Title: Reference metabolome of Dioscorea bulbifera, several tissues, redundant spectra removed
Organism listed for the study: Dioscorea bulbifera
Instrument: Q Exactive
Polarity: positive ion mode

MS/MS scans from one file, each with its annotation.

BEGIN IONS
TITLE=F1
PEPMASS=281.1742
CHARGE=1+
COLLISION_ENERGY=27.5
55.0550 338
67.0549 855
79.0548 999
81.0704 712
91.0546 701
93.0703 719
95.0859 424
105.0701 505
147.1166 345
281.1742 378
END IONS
Ion formula C16H25O4+; adduct and structure open. Confidence 1.00.

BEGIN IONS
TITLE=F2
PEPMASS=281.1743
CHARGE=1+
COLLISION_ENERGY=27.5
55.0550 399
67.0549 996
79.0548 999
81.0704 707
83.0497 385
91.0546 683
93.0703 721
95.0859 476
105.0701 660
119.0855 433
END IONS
Ion formula C16H25O4+; adduct and structure open. Confidence 1.00.

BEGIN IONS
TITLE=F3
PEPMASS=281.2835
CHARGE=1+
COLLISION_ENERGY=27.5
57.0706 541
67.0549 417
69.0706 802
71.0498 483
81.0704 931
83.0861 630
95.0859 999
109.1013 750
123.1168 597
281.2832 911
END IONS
Peaks explained: 123.1168 C9H15+, 109.1013 C8H13+, 95.0859 C7H11+, 83.0861 C6H11+, 81.0704 C6H9+, 69.0706 C5H9+. Ion formula C19H37O+; adduct and structure open. Confidence 1.00.

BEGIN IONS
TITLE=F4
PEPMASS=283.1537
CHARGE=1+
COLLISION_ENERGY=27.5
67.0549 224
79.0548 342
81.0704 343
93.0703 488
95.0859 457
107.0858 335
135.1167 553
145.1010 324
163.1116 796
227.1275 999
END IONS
Likely formula C15H22O5 ([M+H]+, ion C15H23O5+). Confidence 0.81.

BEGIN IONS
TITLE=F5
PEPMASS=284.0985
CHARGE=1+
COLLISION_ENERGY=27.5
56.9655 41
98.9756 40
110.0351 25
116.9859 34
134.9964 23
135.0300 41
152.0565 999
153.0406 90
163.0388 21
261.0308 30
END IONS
Peaks explained: 153.0406 C5H5N4O2+, 152.0565 C5H6N5O+, 135.0300 C5H3N4O+. Likely formula C10H13N5O5 ([M+H]+, ion C10H14N5O5+). Confidence 0.99.
Structure candidates for C10H13N5O5 [M+H]+, most likely first: Guanosine, Nc1nc2c(ncn2C2OC(CO)C(O)C2O)c(=O)[nH]1 0.43; not listed 0.57

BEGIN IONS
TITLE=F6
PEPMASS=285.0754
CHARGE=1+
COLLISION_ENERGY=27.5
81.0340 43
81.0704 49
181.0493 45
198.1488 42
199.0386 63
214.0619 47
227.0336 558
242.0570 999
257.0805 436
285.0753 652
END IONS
Ion formula C16H13O5+; adduct and structure open. Confidence 1.00.

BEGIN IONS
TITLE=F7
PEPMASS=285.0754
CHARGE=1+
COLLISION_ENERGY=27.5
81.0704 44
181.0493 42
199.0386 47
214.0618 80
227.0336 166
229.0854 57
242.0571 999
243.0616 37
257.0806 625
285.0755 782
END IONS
Ion formula C16H13O5+; adduct and structure open. Confidence 1.00.

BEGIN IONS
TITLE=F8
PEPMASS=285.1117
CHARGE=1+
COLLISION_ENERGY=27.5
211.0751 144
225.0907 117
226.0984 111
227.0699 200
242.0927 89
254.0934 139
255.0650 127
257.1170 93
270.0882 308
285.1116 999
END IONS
Fragments: 227.0699 C14H11O3+, 211.0751 C14H11O2+. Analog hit: 3,4,6-trimethoxyphenanthrene-2,7-diol | COc1cc2c(ccc3cc(O)c(OC)c(OC)c32)cc1O | [M+H]+ | delta -15.9949 | -O. So [M+H]+ of C17H16O4. The scaffold is a hypothesis.

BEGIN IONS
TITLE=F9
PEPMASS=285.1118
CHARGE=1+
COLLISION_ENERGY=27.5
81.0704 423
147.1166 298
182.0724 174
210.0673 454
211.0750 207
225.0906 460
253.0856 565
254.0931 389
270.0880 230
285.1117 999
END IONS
Likely formula C17H16O4 ([M+H]+, ion C17H17O4+). Confidence 0.85.
Structure candidates for C17H16O4 [M+H]+, most likely first: Batatasin I, COc1cc(OC)c2c(ccc3cc(OC)c(O)cc32)c1 0.24; Isobatatasin I, COc1cc(OC)c2c(ccc3cc(O)c(OC)cc32)c1 0.06; Agrostophyllidin, COc1cc2c3c(c1)OCc1c(OC)c(O)cc(c1-3)CC2 0.05; not listed 0.65

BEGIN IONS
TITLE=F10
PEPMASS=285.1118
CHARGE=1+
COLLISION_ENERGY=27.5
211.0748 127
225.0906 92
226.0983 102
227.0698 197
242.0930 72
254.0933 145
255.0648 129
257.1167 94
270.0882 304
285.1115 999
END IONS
Ion formula C17H17O4+; adduct and structure open. Confidence 1.00.

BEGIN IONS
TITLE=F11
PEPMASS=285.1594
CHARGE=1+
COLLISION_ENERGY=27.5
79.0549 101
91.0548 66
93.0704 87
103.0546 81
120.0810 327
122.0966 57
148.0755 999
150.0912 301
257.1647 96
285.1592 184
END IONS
Ion formula C17H21N2O2+; adduct and structure open. Confidence 1.00.

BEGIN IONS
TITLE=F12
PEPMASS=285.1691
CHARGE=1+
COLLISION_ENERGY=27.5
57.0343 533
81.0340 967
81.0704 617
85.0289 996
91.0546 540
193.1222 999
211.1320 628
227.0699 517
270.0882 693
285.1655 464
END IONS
Peaks explained: 193.1222 C12H17O2+, 85.0289 C4H5O2+. Ion formula C15H25O5+; adduct and structure open. Confidence 1.00.
Structure candidates for C15H24O5 [M+H]+, most likely first: O=C(CCCCCCCc1ccco1)OCC(O)CO (in silico) 0.11; CCC=CCC1C(=O)CCC1CC(=O)OCC(O)CO 0.10; not listed 0.79

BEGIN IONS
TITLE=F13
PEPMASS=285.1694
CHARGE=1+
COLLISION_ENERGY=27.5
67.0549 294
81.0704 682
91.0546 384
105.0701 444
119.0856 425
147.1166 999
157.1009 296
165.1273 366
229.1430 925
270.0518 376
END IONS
Fragments: 229.1430 C12H21O4+, 147.1166 C11H15+, 81.0704 C6H9+. Ion formula C15H25O5+; adduct and structure open. Confidence 0.99.

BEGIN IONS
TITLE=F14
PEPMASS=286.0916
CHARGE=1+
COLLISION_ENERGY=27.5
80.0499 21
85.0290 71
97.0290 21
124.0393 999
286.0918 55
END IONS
Ion formula C12H16NO7+; adduct and structure open. Confidence 1.00.

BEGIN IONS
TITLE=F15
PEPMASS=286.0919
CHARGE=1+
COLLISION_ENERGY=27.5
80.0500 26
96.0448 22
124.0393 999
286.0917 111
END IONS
Ion formula C12H16NO7+; adduct and structure open. Confidence 1.00.
Structure candidates, most likely first: Buchananine, O=C(OCC1OC(O)C(O)C(O)C1O)c1cccnc1 as [M+H]+ 0.25; O=CC(O)C(O)C(O)C(O)COC(=O)c1ccncc1 as [M+H]+ 0.06; O=CC(O)C(O)C(O)C(O)COC(=O)c1cccnc1 as [M+H]+ 0.05; N-Glucosylnicotinate, O=C(O)c1ccc[n+](C2OC(CO)C(O)C(O)C2O)c1 as [M]+ 0.03; not listed 0.61

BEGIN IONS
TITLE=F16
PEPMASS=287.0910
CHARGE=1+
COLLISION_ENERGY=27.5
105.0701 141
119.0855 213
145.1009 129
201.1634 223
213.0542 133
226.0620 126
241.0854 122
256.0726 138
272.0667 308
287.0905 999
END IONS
Assigned ions: 241.0854 C15H13O3+, 213.0542 C13H9O3+, 119.0855 C9H11+, 105.0701 C8H9+. Ion formula C16H15O5+; adduct and structure open. Confidence 1.00.

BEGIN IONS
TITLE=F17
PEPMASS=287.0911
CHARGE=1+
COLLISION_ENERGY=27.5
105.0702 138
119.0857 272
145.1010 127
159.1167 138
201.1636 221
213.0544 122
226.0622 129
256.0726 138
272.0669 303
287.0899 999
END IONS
Ion formula C16H15O5+; adduct and structure open. Confidence 1.00.

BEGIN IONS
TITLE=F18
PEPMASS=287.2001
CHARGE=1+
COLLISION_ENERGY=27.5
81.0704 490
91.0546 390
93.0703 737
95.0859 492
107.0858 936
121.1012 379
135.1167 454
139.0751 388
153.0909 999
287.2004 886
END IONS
Fragment formulas: 153.0909 C9H13O2+, 107.0858 C8H11+, 93.0703 C7H9+. Ion formula C19H27O2+; adduct and structure open. Confidence 1.00.

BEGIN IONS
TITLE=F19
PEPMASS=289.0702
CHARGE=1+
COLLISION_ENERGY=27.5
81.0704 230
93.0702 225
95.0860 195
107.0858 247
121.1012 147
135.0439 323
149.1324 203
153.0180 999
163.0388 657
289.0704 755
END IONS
Peaks explained: 163.0388 C9H7O3+, 153.0180 C7H5O4+, 135.0439 C8H7O2+. Likely formula C15H12O6 ([M+H]+, ion C15H13O6+). Confidence 0.97.
Structure candidates for C15H12O6 [M+H]+, most likely first: Eriodictyol, O=C1CC(c2ccc(O)c(O)c2)Oc2cc(O)cc(O)c21 0.30; 2',3,4,4',6'-pentahydroxychalcone, O=C(C=Cc1ccc(O)c(O)c1)c1c(O)cc(O)cc1O 0.13; not listed 0.57

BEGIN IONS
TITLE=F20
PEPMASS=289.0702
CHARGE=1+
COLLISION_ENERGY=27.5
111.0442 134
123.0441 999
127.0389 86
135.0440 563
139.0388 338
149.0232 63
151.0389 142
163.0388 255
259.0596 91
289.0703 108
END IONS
Fragment formulas: 163.0388 C9H7O3+, 151.0389 C8H7O3+, 139.0388 C7H7O3+, 135.0440 C8H7O2+, 123.0441 C7H7O2+, 111.0442 C6H7O2+. Likely formula C15H12O6 ([M+H]+, ion C15H13O6+). Confidence 0.95.
Structure candidates for C15H12O6 [M+H]+, most likely first: O=C1Cc2c(O)cc(O)cc2OC1c1ccc(O)c(O)c1 0.09; 4-(5,7-dihydroxy-2H-chromen-3-yl)benzene-1,2,3-triol, Oc1cc(O)c2c(c1)OCC(c1ccc(O)c(O)c1O)=C2 0.05; 2-(2,6-dihydroxyphenyl)-5,7-dihydroxy-4H-chromen-3-one, O=C1Cc2c(O)cc(O)cc2OC1c1c(O)cccc1O 0.03; not listed 0.83
